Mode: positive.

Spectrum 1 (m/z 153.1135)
major, above 15% of base peak: 95.0610 [C5H7N2+ loss of C2H6N2], 110.0718 [C5H8N3+ loss of C2H5N], 111.0798, 111.0920 [C6H11N2+ loss of CH2N2], 112.0874 [C5H10N3+ loss of C2H3N], 136.0872 [C7H10N3+ loss of NH3], 153.1136 [C7H13N4+ precursor]. minor, below 15%: 85.0767 [C4H9N2+ loss of C3H4N2], 89.0026, 109.0765 [C6H9N2+ loss of CH4N2], 126.1029.
Call: Ion formula C7H13N4+; adduct and structure open. Retention time: 11.7 min.

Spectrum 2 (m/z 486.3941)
major, above 15% of base peak: 163.1119 [C11H15O+], 165.0912 [C10H13O2+], 429.3730 [C29H49O2+ loss of C2H3NO]. minor, below 15%: 83.0862 [C6H11+], 85.1019 [C6H13+], 95.0861 [C7H11+], 97.1017 [C7H13+], 149.0963 [C10H13O+], 175.1118 [C12H15O+], 177.0912 [C11H13O2+], 191.1068 [C12H15O2+], 205.1225 [C13H17O2+], 219.1384 [C14H19O2+], 430.3805.
Call: Ion formula C31H52NO3+; adduct and structure open. Retention time: 12.2 min.

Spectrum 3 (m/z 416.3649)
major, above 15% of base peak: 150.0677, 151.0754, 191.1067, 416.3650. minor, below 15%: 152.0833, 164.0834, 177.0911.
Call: No annotation. Retention time: 11.9 min.

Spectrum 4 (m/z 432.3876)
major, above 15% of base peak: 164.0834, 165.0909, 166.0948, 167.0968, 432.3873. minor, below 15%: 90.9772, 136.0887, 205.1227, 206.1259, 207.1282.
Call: Not annotated. Retention time: 12.2 min.

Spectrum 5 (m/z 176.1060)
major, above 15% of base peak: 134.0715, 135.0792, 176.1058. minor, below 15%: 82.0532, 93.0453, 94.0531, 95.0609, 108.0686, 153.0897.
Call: No annotation. Retention time: 11.7 min.

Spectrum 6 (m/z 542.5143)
major, above 15% of base peak: 252.2689 [C17H34N+], 270.2794 [C17H36NO+], 506.4938 [C33H64NO2+ loss of 2 H2O], 524.5045 [C33H66NO3+ loss of H2O]. minor, below 15%: 81.0706 [C6H9+], 83.0863 [C6H11+], 95.0862 [C7H11+], 97.1018 [C7H13+], 109.1017 [C8H13+], 240.2688 [C16H34N+], 254.2483 [C16H32NO+], 288.2895 [C17H38NO2+], 312.2896 [C19H38NO2+], 542.5160 [C33H68NO4+ precursor].
Call: Likely formula C33H67NO4 ([M+H]+, ion C33H68NO4+). Retention time: 11.9 min.

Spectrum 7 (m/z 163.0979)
major, above 15% of base peak: 81.0454 [C4H5N2+ loss of C4H6N2], 122.0717 [C6H8N3+ loss of C2H3N], 123.0795 [C6H9N3+•], 136.0872 [C7H10N3+ loss of HCN], 163.0980 [C8H11N4+ precursor]. minor, below 15%: 82.0533, 95.0610 [C5H7N2+ loss of C3H4N2], 97.0766 [C5H9N2+ loss of C3H2N2], 105.0454, 110.0718, 120.0561, 121.0764 [C7H9N2+ loss of CH2N2], 140.0820, 146.0714 [C8H8N3+ loss of NH3].
Call: Ion formula C8H11N4+; adduct and structure open. Retention time: 11.7 min.

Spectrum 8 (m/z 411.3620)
major, above 15% of base peak: 97.0654 [C6H9O+], 109.0653 [C7H9O+], 411.3626 [C29H47O+ precursor]. minor, below 15%: 81.0705 [C6H9+], 83.0497 [C5H7O+], 83.0863 [C6H11+], 95.0862 [C7H11+], 97.1020 [C7H13+], 107.0858 [C8H11+], 109.1018 [C8H13+], 123.0811 [C8H11O+], 299.2374 [C21H31O+], 313.2524 [C22H33O+ loss of C7H14], 393.3520 [C29H45+ loss of H2O].
Call: Likely formula C29H46O ([M+H]+, ion C29H47O+). Retention time: 12.1 min.
Ranked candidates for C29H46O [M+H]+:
- Stigmasta-4,22-dien-3-one, CCC(C=CC(C)C1CCC2C3CCC4=CC(=O)CCC4(C)C3CCC12C)C(C)C, p=21%
- C=C(CCC(C)C1CCC2C3CCC4=CC(=O)CCC4(C)C3CCC12C)C(C)CC, p=3%
- other, p=76%

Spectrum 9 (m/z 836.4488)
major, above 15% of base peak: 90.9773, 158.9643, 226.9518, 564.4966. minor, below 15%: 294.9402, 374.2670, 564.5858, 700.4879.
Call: Not annotated. Retention time: 12.1 min.

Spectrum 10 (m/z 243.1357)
major, above 15% of base peak: 161.0825 [C8H9N4+ loss of C4H6N2], 179.0932, 202.1091 [C10H12N5+ loss of C2H3N], 220.1196, 243.1363 [C12H15N6+ precursor]. minor, below 15%: 95.0613, 120.0560 [C6H6N3+], 134.0718 [C7H8N3+], 149.0831 [C7H9N4+ loss of C5H6N2], 163.0984 [C8H11N4+ loss of C4H4N2], 175.0981 [C9H11N4+ loss of C3H4N2], 201.1139 [C11H13N4+ loss of CH2N2], 203.1179, 216.1250 [C11H14N5+ loss of HCN].
Call: Ion formula C12H15N6+; adduct and structure open. This ion alone may not settle the call. Retention time: 12.1 min.

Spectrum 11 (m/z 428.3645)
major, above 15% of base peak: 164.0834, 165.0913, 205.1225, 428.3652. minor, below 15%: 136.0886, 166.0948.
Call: Not annotated. Retention time: 11.9 min.

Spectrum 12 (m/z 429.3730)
major, above 15% of base peak: 163.1119 [C11H15O+], 165.0912 [C10H13O2+], 429.3729 [C29H49O2+ precursor]. minor, below 15%: 81.0705, 85.1018 [C6H13+], 95.0861 [C7H11+], 109.1016, 149.0963 [C10H13O+], 175.1118 [C12H15O+], 177.0911 [C11H13O2+], 191.1067 [C12H15O2+], 201.1275 [C14H17O+], 205.1225 [C13H17O2+], 219.1381 [C14H19O2+].
Call: Ion formula C29H49O2+; adduct and structure open. Likely class: Prenol lipids. Retention time: 12.2 min.

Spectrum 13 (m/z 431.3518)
major, above 15% of base peak: 151.0755 [C9H11O2+], 167.0704 [C9H11O3+], 207.1017 [C12H15O3+], 431.3517 [C28H47O3+ precursor]. minor, below 15%: 85.1018 [C6H13+], 90.9772, 158.9642, 165.0548 [C9H9O3+], 165.0911 [C10H13O2+], 189.0911 [C12H13O2+], 193.0860 [C11H13O3+], 203.1067 [C13H15O2+], 221.1173 [C13H17O3+], 226.9515.
Call: Ion formula C28H47O3+; adduct and structure open. Retention time: 11.6 min.

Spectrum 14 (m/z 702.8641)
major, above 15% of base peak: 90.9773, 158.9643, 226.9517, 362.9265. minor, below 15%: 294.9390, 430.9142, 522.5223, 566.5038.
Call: Not annotated. Retention time: 12.1 min.

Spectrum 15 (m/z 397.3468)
major, above 15% of base peak: 97.0654 [C6H9O+], 97.1018 [C7H13+], 109.0653 [C7H9O+], 397.3469 [C28H45O+ precursor]. minor, below 15%: 81.0705 [C6H9+], 83.0863 [C6H11+], 95.0861 [C7H11+], 109.1018 [C8H13+], 123.0810 [C8H11O+], 123.1174 [C9H15+], 135.1169 [C10H15+], 177.1275 [C12H17O+], 299.2368 [C21H31O+ loss of C7H14], 379.3398.
Call: Likely formula C28H44O ([M+H]+, ion C28H45O+). Likely class: Steroids and steroid derivatives. Retention time: 11.8 min.
Ranked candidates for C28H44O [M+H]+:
- Ergosta-4,24(28)-dien-3-one, C=C(CCC(C)C1CCC2C3CCC4=CC(=O)CCC4(C)C3CCC12C)C(C)C, p=30%
- CCC(C=CCC1CCC2C3CCC4=CC(=O)CCC4(C)C3CCC12C)C(C)C, p=4%
- other, p=66%

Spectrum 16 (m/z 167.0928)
major, above 15% of base peak: 125.0825 [C5H9N4+ loss of C2H2O], 150.1027. minor, below 15%: 109.0765 [C6H9N2+ loss of CH2N2O], 110.0844, 111.0922 [C6H11N2+ loss of CN2O], 112.0875, 124.0873 [C6H10N3+ loss of HNCO], 126.1029, 167.0928 [C7H11N4O+ precursor].
Call: Likely formula C7H10N4O ([M+H]+, ion C7H11N4O+). Retention time: 11.9 min.
Ranked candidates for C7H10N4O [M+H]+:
- CC(=O)Nc1nc(C)nc(C)n1 (in silico), p=6%
- CC(=O)Nc1nnc(C)c(C)n1 (in silico), p=5%
- N-[6-(methylamino)pyrimidin-4-yl]acetamide, CNc1cc(NC(C)=O)ncn1, p=4%
- other, p=85%

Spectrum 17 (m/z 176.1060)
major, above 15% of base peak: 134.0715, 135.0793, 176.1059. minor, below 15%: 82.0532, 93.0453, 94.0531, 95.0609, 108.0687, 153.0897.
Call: Unassigned. Retention time: 12.0 min.

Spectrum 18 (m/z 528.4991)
major, above 15% of base peak: 95.0862 [C7H11+], 256.2637 [C16H34NO+], 270.2792 [C17H36NO+], 492.4780 [C32H62NO2+ loss of 2 H2O], 510.4888 [C32H64NO3+ loss of H2O]. minor, below 15%: 81.0706 [C6H9+], 83.0862 [C6H11+], 97.1018 [C7H13+], 109.1016 [C8H13+], 238.2531 [C16H32N+], 240.2325 [C15H30NO+], 252.2688 [C17H34N+], 254.2480 [C16H32NO+], 528.5002 [C32H66NO4+ precursor].
Call: Likely formula C32H65NO4 ([M+H]+, ion C32H66NO4+). Retention time: 11.8 min.

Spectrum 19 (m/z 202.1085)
major, above 15% of base peak: 120.0560 [C6H6N3+ loss of C4H6N2], 161.0824 [C8H9N4+ loss of C2H3N], 202.1091 [C10H12N5+ precursor]. minor, below 15%: 79.0298 [C4H3N2+], 93.0453 [C5H5N2+], 95.0610 [C5H7N2+], 119.0609, 121.0640, 134.0715 [C7H8N3+ loss of C3H4N2], 136.0871, 160.0869, 162.0901 [C8H10N4+•], 175.0980 [C9H11N4+ loss of HCN], 179.0929.
Call: Ion formula C10H12N5+; adduct and structure open. Retention time: 11.7 min.

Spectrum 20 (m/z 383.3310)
major, above 15% of base peak: 95.0862 [C7H11+], 177.1277 [C12H17O+], 383.3312 [C27H43O+ precursor]. minor, below 15%: 81.0706 [C6H9+], 83.0498 [C5H7O+], 97.0653 [C6H9O+], 107.0862 [C8H11+], 109.1017 [C8H13+], 121.0651 [C8H9O+], 149.0964 [C10H13O+], 159.1170 [C12H15+], 207.2109 [C15H27+], 299.2746 [C22H35+ loss of C5H8O], 365.3205 [C27H41+ loss of H2O].
Call: Ion formula C27H43O+; adduct and structure open. Likely class: Steroids and steroid derivatives. Retention time: 11.9 min.

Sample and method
Source: Mus musculus
Acquired on: Q Exactive
This injection: health: healthy; material: feces; method: C18 reverse phase, positive ESI, Q Exactive; time: day 75; extract: methanol-water (4:1); treatment: iron-deficient diet
Project: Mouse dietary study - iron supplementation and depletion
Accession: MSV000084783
